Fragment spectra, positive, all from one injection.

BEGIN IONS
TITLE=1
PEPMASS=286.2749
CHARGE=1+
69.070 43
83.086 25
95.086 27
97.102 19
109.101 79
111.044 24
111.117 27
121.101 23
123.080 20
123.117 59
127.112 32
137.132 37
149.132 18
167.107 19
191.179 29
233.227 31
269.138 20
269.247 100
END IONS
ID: Likely formula C17H32O2 ([M+NH4]+, ion C17H36NO2+). Retention time: 9.7 min.
Annotated peaks: 69.070 C5H9+; 83.086 C6H11+; 95.086 C7H11+; 97.102 C7H13+; 109.101 C8H13+; 111.117 C8H15+; 127.112 C8H15O+; 137.132 C10H17+; 149.132 C11H17+; 191.179 C14H23+ (loss of C3H13NO2); 233.227 C17H29+ (loss of 2 H2O + NH3); 269.247 C17H33O2+ (loss of NH3)

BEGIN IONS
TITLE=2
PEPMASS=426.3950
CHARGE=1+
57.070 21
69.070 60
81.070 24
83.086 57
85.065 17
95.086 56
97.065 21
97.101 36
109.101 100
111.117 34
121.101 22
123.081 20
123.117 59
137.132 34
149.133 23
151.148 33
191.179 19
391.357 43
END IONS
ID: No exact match. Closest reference: FA 22:1 amide ([M+H]+ 338.3417), shifted by +88.0524 (+C4H8O2). So [M+H]+ of C26H51NO3. Treat the relationship as a lead only. Retention time: 11.1 min.
Annotated peaks: 57.070 C4H9+; 69.070 C5H9+; 81.070 C6H9+; 83.086 C6H11+; 95.086 C7H11+; 97.065 C6H9O+; 97.101 C7H13+; 109.101 C8H13+; 111.117 C8H15+; 137.132 C10H17+; 149.133 C11H17+; 151.148 C11H19+; 191.179 C14H23+; 391.357 C26H47O2+ (loss of H2O + NH3)

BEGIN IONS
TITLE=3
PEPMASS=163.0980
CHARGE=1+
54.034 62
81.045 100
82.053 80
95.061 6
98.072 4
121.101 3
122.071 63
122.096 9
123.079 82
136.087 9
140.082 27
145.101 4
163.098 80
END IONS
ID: Ion formula C8H11N4+; adduct and structure open. Retention time: 11.3 min.
Annotated peaks: 54.034 C3H4N+; 81.045 C4H5N2+ (loss of C4H6N2); 95.061 C5H7N2+ (loss of C3H4N2); 98.072 C4H8N3+ (loss of C4H3N); 122.071 C6H8N3+ (loss of C2H3N); 136.087 C7H10N3+ (loss of HCN); 163.098 C8H11N4+ precursor

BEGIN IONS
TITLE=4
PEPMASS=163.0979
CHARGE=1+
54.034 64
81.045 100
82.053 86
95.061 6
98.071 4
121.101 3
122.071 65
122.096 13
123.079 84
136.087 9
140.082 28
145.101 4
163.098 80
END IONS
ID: Ion formula C8H11N4+; adduct and structure open. Retention time: 11.7 min.
Annotated peaks: 54.034 C3H4N+; 81.045 C4H5N2+ (loss of C4H6N2); 95.061 C5H7N2+ (loss of C3H4N2); 122.071 C6H8N3+ (loss of C2H3N); 136.087 C7H10N3+ (loss of HCN); 163.098 C8H11N4+ precursor

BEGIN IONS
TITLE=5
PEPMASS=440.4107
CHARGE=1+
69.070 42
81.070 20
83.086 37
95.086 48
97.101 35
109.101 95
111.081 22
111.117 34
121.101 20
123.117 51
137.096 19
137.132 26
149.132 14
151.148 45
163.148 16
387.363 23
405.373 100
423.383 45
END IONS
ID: Ion formula C27H54NO3+; adduct and structure open. Retention time: 11.2 min.
Annotated peaks: 69.070 C5H9+; 81.070 C6H9+; 83.086 C6H11+; 95.086 C7H11+; 97.101 C7H13+; 109.101 C8H13+; 111.081 C7H11O+; 111.117 C8H15+; 137.132 C10H17+; 149.132 C11H17+; 151.148 C11H19+; 163.148 C12H19+; 387.363 C27H47O+ (loss of 2 H2O + NH3); 405.373 C27H49O2+ (loss of H2O + NH3); 423.383 C27H51O3+ (loss of NH3)

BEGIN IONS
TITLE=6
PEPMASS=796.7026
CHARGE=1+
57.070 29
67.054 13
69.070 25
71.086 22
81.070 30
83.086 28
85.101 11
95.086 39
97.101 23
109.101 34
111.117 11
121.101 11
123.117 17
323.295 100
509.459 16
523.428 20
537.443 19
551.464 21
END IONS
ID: Likely formula C48H90O7 ([M+NH4]+, ion C48H94NO7+). Retention time: 12.7 min.
Annotated peaks: 57.070 C4H9+; 67.054 C5H7+; 69.070 C5H9+; 71.086 C5H11+; 81.070 C6H9+; 83.086 C6H11+; 85.101 C6H13+; 95.086 C7H11+; 97.101 C7H13+; 109.101 C8H13+; 111.117 C8H15+; 323.295 C21H39O2+; 509.459 C32H61O4+; 551.464 C34H63O5+

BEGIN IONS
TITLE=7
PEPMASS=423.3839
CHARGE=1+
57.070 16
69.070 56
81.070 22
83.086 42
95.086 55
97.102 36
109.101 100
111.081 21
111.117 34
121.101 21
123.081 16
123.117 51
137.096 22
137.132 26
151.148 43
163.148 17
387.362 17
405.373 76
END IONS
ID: Tentative composition C27H51O3+. May be an in-source fragment of scan 5. Retention time: 11.2 min.
Annotated peaks: 57.070 C4H9+; 69.070 C5H9+; 81.070 C6H9+; 83.086 C6H11+; 95.086 C7H11+; 97.102 C7H13+; 109.101 C8H13+; 111.081 C7H11O+; 111.117 C8H15+; 137.132 C10H17+; 151.148 C11H19+; 163.148 C12H19+; 387.362 C27H47O+ (loss of 2 H2O); 405.373 C27H49O2+ (loss of H2O)

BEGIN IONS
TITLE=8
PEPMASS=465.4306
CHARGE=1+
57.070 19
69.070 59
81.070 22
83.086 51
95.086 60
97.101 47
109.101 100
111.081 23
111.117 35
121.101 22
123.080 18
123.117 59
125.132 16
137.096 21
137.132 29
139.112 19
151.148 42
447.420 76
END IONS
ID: Ion formula C30H57O3+; adduct and structure open. Retention time: 11.9 min.
Annotated peaks: 57.070 C4H9+; 69.070 C5H9+; 81.070 C6H9+; 83.086 C6H11+; 95.086 C7H11+; 97.101 C7H13+; 109.101 C8H13+; 111.081 C7H11O+; 111.117 C8H15+; 125.132 C9H17+; 137.132 C10H17+; 139.112 C9H15O+; 151.148 C11H19+; 447.420 C30H55O2+ (loss of H2O)

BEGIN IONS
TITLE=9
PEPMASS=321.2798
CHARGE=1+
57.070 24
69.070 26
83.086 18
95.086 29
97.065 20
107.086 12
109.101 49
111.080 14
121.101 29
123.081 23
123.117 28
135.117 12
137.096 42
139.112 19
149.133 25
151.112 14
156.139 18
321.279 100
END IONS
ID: Ion formula C21H37O2+; adduct and structure open. Retention time: 10.1 min.
Annotated peaks: 57.070 C4H9+; 69.070 C5H9+; 83.086 C6H11+; 95.086 C7H11+; 97.065 C6H9O+; 107.086 C8H11+; 109.101 C8H13+; 111.080 C7H11O+; 135.117 C10H15+; 139.112 C9H15O+; 149.133 C11H17+; 151.112 C10H15O+; 321.279 C21H37O2+ precursor

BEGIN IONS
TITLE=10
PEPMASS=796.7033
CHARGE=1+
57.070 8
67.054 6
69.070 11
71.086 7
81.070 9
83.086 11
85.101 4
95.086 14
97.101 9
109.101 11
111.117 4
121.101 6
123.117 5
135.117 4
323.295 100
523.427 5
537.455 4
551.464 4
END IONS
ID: Likely formula C48H90O7 ([M+NH4]+, ion C48H94NO7+). Retention time: 13.9 min.
Annotated peaks: 57.070 C4H9+; 67.054 C5H7+; 69.070 C5H9+; 71.086 C5H11+; 81.070 C6H9+; 83.086 C6H11+; 95.086 C7H11+; 97.101 C7H13+; 109.101 C8H13+; 111.117 C8H15+; 135.117 C10H15+; 323.295 C21H39O2+

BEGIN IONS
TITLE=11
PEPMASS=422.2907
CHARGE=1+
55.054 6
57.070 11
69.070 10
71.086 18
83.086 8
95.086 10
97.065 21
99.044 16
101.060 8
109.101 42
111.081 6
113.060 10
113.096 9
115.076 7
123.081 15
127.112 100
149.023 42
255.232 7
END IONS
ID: Tentative composition C24H40NO5+. Retention time: 10.5 min.
Annotated peaks: 55.054 C4H7+; 57.070 C4H9+; 69.070 C5H9+; 71.086 C5H11+; 83.086 C6H11+; 95.086 C7H11+; 97.065 C6H9O+; 99.044 C5H7O2+; 101.060 C5H9O2+; 109.101 C8H13+; 111.081 C7H11O+; 113.060 C6H9O2+; 113.096 C7H13O+; 115.076 C6H11O2+; 127.112 C8H15O+; 149.023 C8H5O3+; 255.232 C16H31O2+

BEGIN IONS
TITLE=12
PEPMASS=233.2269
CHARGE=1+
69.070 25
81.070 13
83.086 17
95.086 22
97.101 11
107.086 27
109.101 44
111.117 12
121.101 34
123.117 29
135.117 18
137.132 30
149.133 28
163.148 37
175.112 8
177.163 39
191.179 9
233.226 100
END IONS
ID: Ion formula C17H29+; adduct and structure open. Retention time: 9.6 min.
Annotated peaks: 69.070 C5H9+; 81.070 C6H9+; 83.086 C6H11+; 95.086 C7H11+; 97.101 C7H13+; 107.086 C8H11+; 109.101 C8H13+; 111.117 C8H15+; 135.117 C10H15+ (loss of C7H14); 137.132 C10H17+ (loss of C7H12); 149.133 C11H17+ (loss of C6H12); 163.148 C12H19+ (loss of C5H10); 177.163 C13H21+ (loss of C4H8); 191.179 C14H23+ (loss of C3H6); 233.226 C17H29+ precursor

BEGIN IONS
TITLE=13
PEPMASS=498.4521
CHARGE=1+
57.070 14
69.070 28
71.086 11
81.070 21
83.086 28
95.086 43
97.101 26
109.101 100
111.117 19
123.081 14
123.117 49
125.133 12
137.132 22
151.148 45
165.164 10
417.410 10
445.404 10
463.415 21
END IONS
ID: Ion formula C30H60NO4+; adduct and structure open. Retention time: 11.4 min.
Annotated peaks: 57.070 C4H9+; 69.070 C5H9+; 71.086 C5H11+; 81.070 C6H9+; 83.086 C6H11+; 95.086 C7H11+; 97.101 C7H13+; 109.101 C8H13+; 111.117 C8H15+; 125.133 C9H17+; 137.132 C10H17+; 151.148 C11H19+; 165.164 C12H21+; 417.410 C29H53O+ (loss of CH7NO3); 445.404 C30H53O2+ (loss of 2 H2O + NH3); 463.415 C30H55O3+ (loss of H2O + NH3)

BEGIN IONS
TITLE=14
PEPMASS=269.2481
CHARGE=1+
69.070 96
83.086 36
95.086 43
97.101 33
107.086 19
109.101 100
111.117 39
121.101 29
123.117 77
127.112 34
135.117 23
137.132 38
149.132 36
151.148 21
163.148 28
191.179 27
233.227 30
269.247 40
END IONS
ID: Likely formula C17H32O2 ([M+H]+, ion C17H33O2+). Retention time: 9.8 min.
Possible structures for C17H32O2 [M+H]+ (probability): 16% CC(O)CC1C(C)(O)CCC2C(C)(C)CCCC21C; 84% none of these
Annotated peaks: 69.070 C5H9+; 83.086 C6H11+; 95.086 C7H11+; 97.101 C7H13+; 107.086 C8H11+; 109.101 C8H13+; 111.117 C8H15+; 127.112 C8H15O+; 135.117 C10H15+; 137.132 C10H17+; 151.148 C11H19+; 191.179 C14H23+ (loss of C3H10O2); 233.227 C17H29+ (loss of 2 H2O); 269.247 C17H33O2+ precursor

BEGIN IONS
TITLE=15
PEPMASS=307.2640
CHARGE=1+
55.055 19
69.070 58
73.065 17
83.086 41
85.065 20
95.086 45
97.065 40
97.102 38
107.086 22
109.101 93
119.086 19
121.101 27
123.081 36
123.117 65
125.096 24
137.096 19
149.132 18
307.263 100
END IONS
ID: Likely formula C20H34O2 ([M+H]+, ion C20H35O2+). Retention time: 9.5 min.
Annotated peaks: 55.055 C4H7+; 69.070 C5H9+; 73.065 C4H9O+; 83.086 C6H11+; 85.065 C5H9O+; 95.086 C7H11+; 97.065 C6H9O+; 97.102 C7H13+; 107.086 C8H11+; 109.101 C8H13+; 119.086 C9H11+; 149.132 C11H17+; 307.263 C20H35O2+ precursor

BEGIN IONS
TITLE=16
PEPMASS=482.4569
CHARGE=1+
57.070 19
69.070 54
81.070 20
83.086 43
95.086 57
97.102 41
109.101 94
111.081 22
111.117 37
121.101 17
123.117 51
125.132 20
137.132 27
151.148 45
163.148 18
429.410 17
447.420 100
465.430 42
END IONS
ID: Ion formula C30H60NO3+; adduct and structure open. Retention time: 11.9 min.
Annotated peaks: 57.070 C4H9+; 69.070 C5H9+; 81.070 C6H9+; 83.086 C6H11+; 95.086 C7H11+; 97.102 C7H13+; 109.101 C8H13+; 111.081 C7H11O+; 111.117 C8H15+; 125.132 C9H17+; 137.132 C10H17+; 151.148 C11H19+; 163.148 C12H19+; 429.410 C30H53O+ (loss of 2 H2O + NH3); 447.420 C30H55O2+ (loss of H2O + NH3); 465.430 C30H57O3+ (loss of NH3)

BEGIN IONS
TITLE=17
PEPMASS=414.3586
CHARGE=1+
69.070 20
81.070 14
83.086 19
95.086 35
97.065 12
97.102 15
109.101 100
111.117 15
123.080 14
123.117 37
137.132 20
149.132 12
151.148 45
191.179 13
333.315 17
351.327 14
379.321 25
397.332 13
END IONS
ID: Ion formula C24H48NO4+; adduct and structure open. Retention time: 10.3 min.
Annotated peaks: 69.070 C5H9+; 81.070 C6H9+; 83.086 C6H11+; 95.086 C7H11+; 97.065 C6H9O+; 97.102 C7H13+; 109.101 C8H13+; 111.117 C8H15+; 137.132 C10H17+; 149.132 C11H17+; 151.148 C11H19+; 191.179 C14H23+; 333.315 C23H41O+ (loss of CH7NO3); 351.327 C23H43O2+ (loss of CH5NO2); 379.321 C24H43O3+ (loss of H2O + NH3); 397.332 C24H45O4+ (loss of NH3)

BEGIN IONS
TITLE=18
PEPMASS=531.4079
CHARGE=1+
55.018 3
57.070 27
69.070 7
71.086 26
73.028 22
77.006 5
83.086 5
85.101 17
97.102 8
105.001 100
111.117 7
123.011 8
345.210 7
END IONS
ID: Level 3: C30H58O5S | [M+H]+ | CCCCCCCCCCCCOC(=O)CCSCCC(=O)OCCCCCCC(O)CCCCC or isomer Branching and double-bond position are not determined by this spectrum. Retention time: 13.2 min.
Annotated peaks: 71.086 C5H11+; 73.028 C3H5O2+; 77.006 C2H5OS+; 83.086 C6H11+; 85.101 C6H13+; 97.102 C7H13+; 105.001 C3H5O2S+; 111.117 C8H15+; 123.011 C3H7O3S+; 345.210 C18H33O4S+

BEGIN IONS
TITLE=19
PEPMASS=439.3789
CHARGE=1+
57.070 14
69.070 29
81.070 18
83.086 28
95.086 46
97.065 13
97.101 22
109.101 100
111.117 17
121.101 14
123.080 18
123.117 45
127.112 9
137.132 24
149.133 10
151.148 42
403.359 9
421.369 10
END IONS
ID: Likely formula C27H50O4 ([M+H]+, ion C27H51O4+). Retention time: 10.9 min.
Annotated peaks: 57.070 C4H9+; 69.070 C5H9+; 81.070 C6H9+; 83.086 C6H11+; 95.086 C7H11+; 97.065 C6H9O+; 97.101 C7H13+; 109.101 C8H13+; 111.117 C8H15+; 127.112 C8H15O+; 137.132 C10H17+; 149.133 C11H17+; 151.148 C11H19+; 403.359 C27H47O2+ (loss of 2 H2O); 421.369 C27H49O3+ (loss of H2O)

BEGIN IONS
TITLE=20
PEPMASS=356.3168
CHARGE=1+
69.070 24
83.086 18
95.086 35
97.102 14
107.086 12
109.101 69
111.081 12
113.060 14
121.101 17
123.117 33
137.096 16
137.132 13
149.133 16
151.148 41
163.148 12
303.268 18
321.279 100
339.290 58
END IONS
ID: Likely formula C21H38O3 ([M+NH4]+, ion C21H42NO3+). Retention time: 10.1 min.
Annotated peaks: 69.070 C5H9+; 83.086 C6H11+; 95.086 C7H11+; 97.102 C7H13+; 107.086 C8H11+; 109.101 C8H13+; 111.081 C7H11O+; 113.060 C6H9O2+; 137.132 C10H17+; 149.133 C11H17+; 151.148 C11H19+; 163.148 C12H19+; 303.268 C21H35O+ (loss of 2 H2O + NH3); 321.279 C21H37O2+ (loss of H2O + NH3); 339.290 C21H39O3+ (loss of NH3)

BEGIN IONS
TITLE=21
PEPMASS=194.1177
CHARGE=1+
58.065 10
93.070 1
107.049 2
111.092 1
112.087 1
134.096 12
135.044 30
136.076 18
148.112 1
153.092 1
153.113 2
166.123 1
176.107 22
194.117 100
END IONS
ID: Likely formula C11H15NO2 ([M+H]+, ion C11H16NO2+). Retention time: 10.4 min.
Annotated peaks: 58.065 C3H8N+; 107.049 C7H7O+ (loss of C4H9NO); 134.096 C9H12N+ (loss of C2H4O2); 135.044 C8H7O2+ (loss of C3H9N); 136.076 C8H10NO+ (loss of C3H6O); 148.112 C10H14N+ (loss of CH2O2); 153.092 C9H13O2+ (loss of C2H3N); 176.107 C11H14NO+ (loss of H2O); 194.117 C11H16NO2+ precursor

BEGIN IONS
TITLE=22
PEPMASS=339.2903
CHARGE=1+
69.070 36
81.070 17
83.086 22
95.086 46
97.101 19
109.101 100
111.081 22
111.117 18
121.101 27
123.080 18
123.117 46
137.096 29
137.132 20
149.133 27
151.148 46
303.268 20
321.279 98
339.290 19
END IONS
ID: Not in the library, but it fragments like FA 18:1 offset by +56.0262 = +C3H4O. Ion C21H39O3+, neutral C21H38O3. The formula is firmer than the structure. Co-elutes with scan 20, which gives this ion as a fragment: possibly formed in the source. Retention time: 10.0 min.
Annotated peaks: 69.070 C5H9+; 81.070 C6H9+; 83.086 C6H11+; 95.086 C7H11+; 97.101 C7H13+; 109.101 C8H13+; 111.081 C7H11O+; 111.117 C8H15+; 137.132 C10H17+; 149.133 C11H17+; 151.148 C11H19+; 303.268 C21H35O+ (loss of 2 H2O); 321.279 C21H37O2+ (loss of H2O); 339.290 C21H39O3+ precursor

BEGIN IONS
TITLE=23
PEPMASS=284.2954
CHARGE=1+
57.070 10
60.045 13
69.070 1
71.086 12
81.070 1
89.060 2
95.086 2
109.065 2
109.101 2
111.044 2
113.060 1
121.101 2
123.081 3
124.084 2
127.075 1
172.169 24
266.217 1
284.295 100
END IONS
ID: Likely formula C18H37NO ([M+H]+, ion C18H38NO+). Retention time: 10.9 min.
Annotated peaks: 57.070 C4H9+; 60.045 C2H6NO+; 69.070 C5H9+; 71.086 C5H11+; 81.070 C6H9+; 95.086 C7H11+; 109.101 C8H13+; 172.169 C10H22NO+; 284.295 C18H38NO+ precursor

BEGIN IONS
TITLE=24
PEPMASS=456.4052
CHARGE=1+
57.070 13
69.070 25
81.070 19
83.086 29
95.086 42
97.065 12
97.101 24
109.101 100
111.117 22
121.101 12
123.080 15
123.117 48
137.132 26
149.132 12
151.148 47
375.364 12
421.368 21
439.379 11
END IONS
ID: Ion formula C27H54NO4+; adduct and structure open. Retention time: 10.9 min.
Annotated peaks: 57.070 C4H9+; 69.070 C5H9+; 81.070 C6H9+; 83.086 C6H11+; 95.086 C7H11+; 97.065 C6H9O+; 97.101 C7H13+; 109.101 C8H13+; 111.117 C8H15+; 137.132 C10H17+; 149.132 C11H17+; 151.148 C11H19+; 375.364 C26H47O+ (loss of CH7NO3); 421.368 C27H49O3+ (loss of H2O + NH3); 439.379 C27H51O4+ (loss of NH3)

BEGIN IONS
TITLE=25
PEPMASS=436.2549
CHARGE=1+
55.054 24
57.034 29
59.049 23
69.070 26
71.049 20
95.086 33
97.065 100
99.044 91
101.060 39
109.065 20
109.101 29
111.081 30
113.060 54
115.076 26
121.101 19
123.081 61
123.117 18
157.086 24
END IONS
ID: Likely formula C20H34O9 ([M+NH4]+, ion C20H38NO9+). Retention time: 11.1 min.
Annotated peaks: 55.054 C4H7+; 57.034 C3H5O+; 59.049 C3H7O+; 69.070 C5H9+; 71.049 C4H7O+; 95.086 C7H11+; 97.065 C6H9O+; 99.044 C5H7O2+; 101.060 C5H9O2+; 109.065 C7H9O+; 109.101 C8H13+; 111.081 C7H11O+; 113.060 C6H9O2+; 115.076 C6H11O2+; 157.086 C8H13O3+

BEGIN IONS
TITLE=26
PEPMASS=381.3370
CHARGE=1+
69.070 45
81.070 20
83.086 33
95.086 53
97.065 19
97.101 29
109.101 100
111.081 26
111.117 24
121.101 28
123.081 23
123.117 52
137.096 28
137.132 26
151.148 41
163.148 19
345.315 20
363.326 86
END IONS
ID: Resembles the [M+H]+ spectrum of FA 22:1 (m/z 339.3258); the precursor differs by +C2H2O. So [M+H]+ of C24H44O3. The formula is firmer than the structure. Retention time: 10.8 min.
Annotated peaks: 69.070 C5H9+; 81.070 C6H9+; 83.086 C6H11+; 95.086 C7H11+; 97.065 C6H9O+; 97.101 C7H13+; 109.101 C8H13+; 111.081 C7H11O+; 111.117 C8H15+; 137.132 C10H17+; 151.148 C11H19+; 163.148 C12H19+; 345.315 C24H41O+ (loss of 2 H2O); 363.326 C24H43O2+ (loss of H2O)

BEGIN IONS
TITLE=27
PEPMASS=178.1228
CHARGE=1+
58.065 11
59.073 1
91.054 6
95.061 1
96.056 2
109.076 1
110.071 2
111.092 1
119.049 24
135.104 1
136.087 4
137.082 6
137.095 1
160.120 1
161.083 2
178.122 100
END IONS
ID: Ion formula C11H16NO+; adduct and structure open. Retention time: 10.5 min.
Possible structures for C11H16NO [M]+ (probability): 45% trimethyl(phenacyl)azanium, C[N+](C)(C)CC(=O)c1ccccc1; 7% (4-formylphenyl)methyl-trimethylazanium, C[N+](C)(C)Cc1ccc(C=O)cc1; 4% trimethyl-(2-oxo-1-phenylethyl)azanium, C[N+](C)(C)C(C=O)c1ccccc1; 44% none of these
Annotated peaks: 58.065 C3H8N+; 91.054 C7H7+ (loss of C4H9NO); 119.049 C8H7O+ (loss of C3H9N); 178.122 C11H16NO+ precursor

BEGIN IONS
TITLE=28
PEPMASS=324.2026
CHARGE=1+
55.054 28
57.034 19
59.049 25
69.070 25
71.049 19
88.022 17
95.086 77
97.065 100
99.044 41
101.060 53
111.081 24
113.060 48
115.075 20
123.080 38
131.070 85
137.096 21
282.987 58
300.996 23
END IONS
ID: Likely formula C14H26O7 ([M+NH4]+, ion C14H30NO7+). Retention time: 10.6 min.
Annotated peaks: 55.054 C4H7+; 57.034 C3H5O+; 59.049 C3H7O+; 69.070 C5H9+; 71.049 C4H7O+; 95.086 C7H11+; 97.065 C6H9O+; 99.044 C5H7O2+; 101.060 C5H9O2+; 111.081 C7H11O+; 113.060 C6H9O2+; 115.075 C6H11O2+; 131.070 C6H11O3+

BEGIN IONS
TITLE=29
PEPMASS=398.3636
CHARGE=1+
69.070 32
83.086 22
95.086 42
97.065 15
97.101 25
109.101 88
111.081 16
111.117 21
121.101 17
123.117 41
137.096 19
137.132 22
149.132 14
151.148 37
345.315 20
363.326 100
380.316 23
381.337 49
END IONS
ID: Likely formula C24H44O3 ([M+NH4]+, ion C24H48NO3+). Retention time: 10.7 min.
Annotated peaks: 69.070 C5H9+; 83.086 C6H11+; 95.086 C7H11+; 97.065 C6H9O+; 97.101 C7H13+; 109.101 C8H13+; 111.081 C7H11O+; 111.117 C8H15+; 137.132 C10H17+; 149.132 C11H17+; 151.148 C11H19+; 345.315 C24H41O+ (loss of 2 H2O + NH3); 363.326 C24H43O2+ (loss of H2O + NH3); 381.337 C24H45O3+ (loss of NH3)

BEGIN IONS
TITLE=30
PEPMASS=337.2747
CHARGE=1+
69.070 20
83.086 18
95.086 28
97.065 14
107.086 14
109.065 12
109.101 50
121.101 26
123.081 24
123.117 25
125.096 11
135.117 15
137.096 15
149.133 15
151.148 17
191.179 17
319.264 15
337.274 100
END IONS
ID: Ion formula C21H37O3+; adduct and structure open. Retention time: 9.9 min.
Annotated peaks: 69.070 C5H9+; 83.086 C6H11+; 95.086 C7H11+; 97.065 C6H9O+; 107.086 C8H11+; 109.065 C7H9O+; 109.101 C8H13+; 135.117 C10H15+; 149.133 C11H17+; 151.148 C11H19+; 191.179 C14H23+; 319.264 C21H35O2+ (loss of H2O); 337.274 C21H37O3+ precursor

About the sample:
Source given for the study: environmental samples
MS platform: Q Exactive
Study design: An inter-laboratory comparison of LC-MS/MS analysis of a surface dissolved organic matter (DOM) sample from a pier seawater collection, extracted by solid phase extraction. The runs compare different sample amounts or elution preparations of the same DOM extract.
Sample metadata: setting: pier surface seawater; extract: solid phase extraction (PPL); method: positive mode, MS2 DDA, Q Exactive; material: surface seawater dissolved organic matter
Study: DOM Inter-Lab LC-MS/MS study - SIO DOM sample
